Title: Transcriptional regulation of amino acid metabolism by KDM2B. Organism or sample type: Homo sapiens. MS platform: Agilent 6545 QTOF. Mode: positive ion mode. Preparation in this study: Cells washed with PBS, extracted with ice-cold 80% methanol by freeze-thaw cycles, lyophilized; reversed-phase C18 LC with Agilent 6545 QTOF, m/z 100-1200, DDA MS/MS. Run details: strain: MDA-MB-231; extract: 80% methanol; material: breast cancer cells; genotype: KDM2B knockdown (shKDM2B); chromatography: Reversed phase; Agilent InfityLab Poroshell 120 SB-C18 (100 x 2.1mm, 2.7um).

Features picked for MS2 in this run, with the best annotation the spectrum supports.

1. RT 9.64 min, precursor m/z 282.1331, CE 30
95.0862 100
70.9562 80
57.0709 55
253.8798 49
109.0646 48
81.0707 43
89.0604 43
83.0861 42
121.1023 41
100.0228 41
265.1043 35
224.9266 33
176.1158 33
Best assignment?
Composition C14H20NO5+; not identified further. Estimated probability 0.90.

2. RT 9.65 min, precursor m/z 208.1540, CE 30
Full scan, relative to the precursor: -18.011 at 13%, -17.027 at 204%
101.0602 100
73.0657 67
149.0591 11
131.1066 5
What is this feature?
Peaks explained: 101.0602 C5H9O2+, 73.0657 C4H9O+. Likely formula C9H18O4 ([M+NH4]+, ion C9H22NO4+). Estimated probability 0.99.
Ranked candidates for C9H18O4 [M+NH4]+: 1-(1-methoxypropan-2-yloxy)propan-2-yl acetate, COCC(C)OCC(C)OC(C)=O, p=24% | 2-(1-methoxypropan-2-yloxy)propyl acetate, COCC(C)OC(C)COC(C)=O, p=5% | 2-(2-methoxypropoxy)propyl acetate, COC(C)COC(C)COC(C)=O, p=5% | not listed, p=66%

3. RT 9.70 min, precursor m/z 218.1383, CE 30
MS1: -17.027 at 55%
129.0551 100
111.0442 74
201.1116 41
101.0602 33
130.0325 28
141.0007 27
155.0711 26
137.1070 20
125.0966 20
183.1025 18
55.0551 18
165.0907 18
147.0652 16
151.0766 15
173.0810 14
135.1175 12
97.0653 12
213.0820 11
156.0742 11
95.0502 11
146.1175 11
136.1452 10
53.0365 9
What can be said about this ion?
Peaks explained: 155.0711 C8H11O3+, 129.0551 C6H9O3+, 111.0442 C6H7O2+, 101.0602 C5H9O2+. Likely formula C10H16O4 ([M+NH4]+, ion C10H20NO4+). Estimated probability 0.95.
Ranked candidates for C10H16O4 [M+NH4]+: 1,6-dioxacyclododecane-7,12-dione, O=C1CCCCC(=O)OCCCCO1, p=18% | 3-methyl-1,5-dioxacycloundecane-6,11-dione, CC1COC(=O)CCCCC(=O)OC1, p=8% | 2,3-dimethyl-1,4-dioxecane-5,10-dione, CC1OC(=O)CCCCC(=O)OC1C, p=7% | 2-methyl-1,5-dioxacycloundecane-6,11-dione, CC1CCOC(=O)CCCCC(=O)O1, p=5% | 2,2-dimethyl-1,4-dioxecane-5,10-dione, CC1(C)COC(=O)CCCCC(=O)O1, p=4% | not listed, p=58%

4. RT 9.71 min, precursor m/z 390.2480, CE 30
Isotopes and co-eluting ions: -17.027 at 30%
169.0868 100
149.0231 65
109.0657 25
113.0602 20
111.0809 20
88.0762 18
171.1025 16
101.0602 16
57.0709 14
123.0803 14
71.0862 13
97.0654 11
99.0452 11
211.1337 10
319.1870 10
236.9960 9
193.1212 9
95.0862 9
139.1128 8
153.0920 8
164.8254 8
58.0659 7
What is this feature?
Peaks explained: 169.0868 C9H13O3+, 149.0231 C8H5O3+, 113.0602 C6H9O2+, 109.0657 C7H9O+. Composition C19H36NO7+; not identified further. Estimated probability 0.96.

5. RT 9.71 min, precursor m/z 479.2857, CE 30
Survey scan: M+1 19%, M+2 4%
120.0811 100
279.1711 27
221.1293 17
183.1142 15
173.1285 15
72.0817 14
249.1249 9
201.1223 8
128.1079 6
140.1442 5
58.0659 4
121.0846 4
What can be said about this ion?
Assigned ions: 279.1711 C15H23N2O3+, 221.1293 C12H17N2O2+, 183.1142 C9H15N2O2+, 173.1285 C8H17N2O2+, 120.0811 C8H10N+, 72.0817 C4H10N+. Likely formula C24H38N4O6 ([M+H]+, ion C24H39N4O6+). Estimated probability 1.00.

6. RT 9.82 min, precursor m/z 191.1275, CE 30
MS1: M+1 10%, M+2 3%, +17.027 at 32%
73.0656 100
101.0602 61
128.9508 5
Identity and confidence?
Fragments: 101.0602 C5H9O2+, 73.0656 C4H9O+. Likely formula C9H18O4 ([M+H]+, ion C9H19O4+). Estimated probability 0.97.
Ranked candidates for C9H18O4 [M+H]+: 1-(1-methoxypropan-2-yloxy)propan-2-yl acetate, COCC(C)OCC(C)OC(C)=O, p=43% | 2-(1-methoxypropan-2-yloxy)propyl acetate, COCC(C)OC(C)COC(C)=O, p=6% | 2-(2-methoxypropoxy)propyl acetate, COC(C)COC(C)COC(C)=O, p=4% | not listed, p=47%

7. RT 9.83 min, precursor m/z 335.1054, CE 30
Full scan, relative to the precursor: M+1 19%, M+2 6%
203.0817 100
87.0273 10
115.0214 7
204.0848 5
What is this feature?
Fragment formulas: 203.0817 C11H11N2O2+, 87.0273 C4H7S+. Likely formula C16H18N2O4S ([M+H]+, ion C16H19N2O4S+). Estimated probability 0.91.
Ranked candidates for C16H18N2O4S [M+H]+: CC(C)(S)C(N=Cc1nc(Cc2ccccc2)oc1O)C(=O)O, p=34% | benzylpenillic acid, CC1(C)SC2C(C(=O)O)N=C(Cc3ccccc3)N2C1C(=O)O, p=12% | CC(C)(S)C(C(=O)O)n1cc(C(=O)O)nc1Cc1ccccc1, p=5% | Penicillin G, CC1(C)SC2C(NC(=O)Cc3ccccc3)C(=O)N2C1C(=O)O, p=4% | not listed, p=45%

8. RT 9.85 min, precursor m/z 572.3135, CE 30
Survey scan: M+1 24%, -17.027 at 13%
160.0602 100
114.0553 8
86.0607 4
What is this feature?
Composition C22H46N5O12+; not identified further. Estimated probability 0.92.
Ranked candidates for C22H42N4O12 [M+NH4]+: [N-]=[N+]=NCCOCCOCCOCCOCCOCCOCCOCCOCCNC(=O)COCC(=O)O, p=19% | not listed, p=81%

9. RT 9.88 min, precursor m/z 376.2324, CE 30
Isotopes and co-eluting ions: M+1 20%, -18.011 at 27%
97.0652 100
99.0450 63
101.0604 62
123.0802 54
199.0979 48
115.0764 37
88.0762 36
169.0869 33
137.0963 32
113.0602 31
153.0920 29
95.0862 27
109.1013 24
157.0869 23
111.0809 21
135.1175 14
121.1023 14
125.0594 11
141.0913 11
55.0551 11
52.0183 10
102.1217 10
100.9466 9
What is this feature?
Fragment formulas: 123.0802 C8H11O+, 101.0604 C5H9O2+, 99.0450 C5H7O2+, 97.0652 C6H9O+. Composition C18H34NO7+; not identified further. Estimated probability 0.98.

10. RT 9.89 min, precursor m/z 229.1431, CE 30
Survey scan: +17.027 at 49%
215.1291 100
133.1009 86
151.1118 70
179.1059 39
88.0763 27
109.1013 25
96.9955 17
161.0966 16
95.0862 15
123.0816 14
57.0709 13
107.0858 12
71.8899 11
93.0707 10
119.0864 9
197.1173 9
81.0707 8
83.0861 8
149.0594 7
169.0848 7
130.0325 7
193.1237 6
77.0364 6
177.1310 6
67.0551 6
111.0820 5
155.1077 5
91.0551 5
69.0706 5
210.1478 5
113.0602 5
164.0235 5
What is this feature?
Fragment formulas: 215.1291 C11H19O4+, 151.1118 C10H15O+, 133.1009 C10H13+. Likely formula C12H20O4 ([M+H]+, ion C12H21O4+). Estimated probability 0.94.

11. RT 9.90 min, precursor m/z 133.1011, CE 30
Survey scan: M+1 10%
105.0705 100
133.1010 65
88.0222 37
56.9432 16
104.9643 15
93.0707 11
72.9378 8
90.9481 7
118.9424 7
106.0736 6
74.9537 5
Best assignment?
Assigned ions: 105.0705 C8H9+, 93.0707 C7H9+. Composition C10H13+; not identified further. Estimated probability 0.99.

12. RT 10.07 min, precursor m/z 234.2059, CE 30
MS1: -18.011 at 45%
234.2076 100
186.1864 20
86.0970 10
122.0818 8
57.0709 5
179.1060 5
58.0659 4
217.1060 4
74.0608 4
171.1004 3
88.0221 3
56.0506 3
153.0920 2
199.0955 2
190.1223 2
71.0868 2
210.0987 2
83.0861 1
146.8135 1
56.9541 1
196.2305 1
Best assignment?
Main product ions: 186.1864 C11H24NO+, 122.0818 C4H12NO3+, 86.0970 C5H12N+, 74.0608 C3H8NO+, 58.0659 C3H8N+, 57.0709 C4H9+. Composition C12H28NO3+; not identified further. Estimated probability 1.00.
Ranked candidates for C12H28NO3 [M]+: CCCCCCCC[N+](CO)(CO)CCO (in silico), p=6% | CCCCCCCC[N+](O)(CCO)CCO (in silico), p=5% | not listed, p=89%
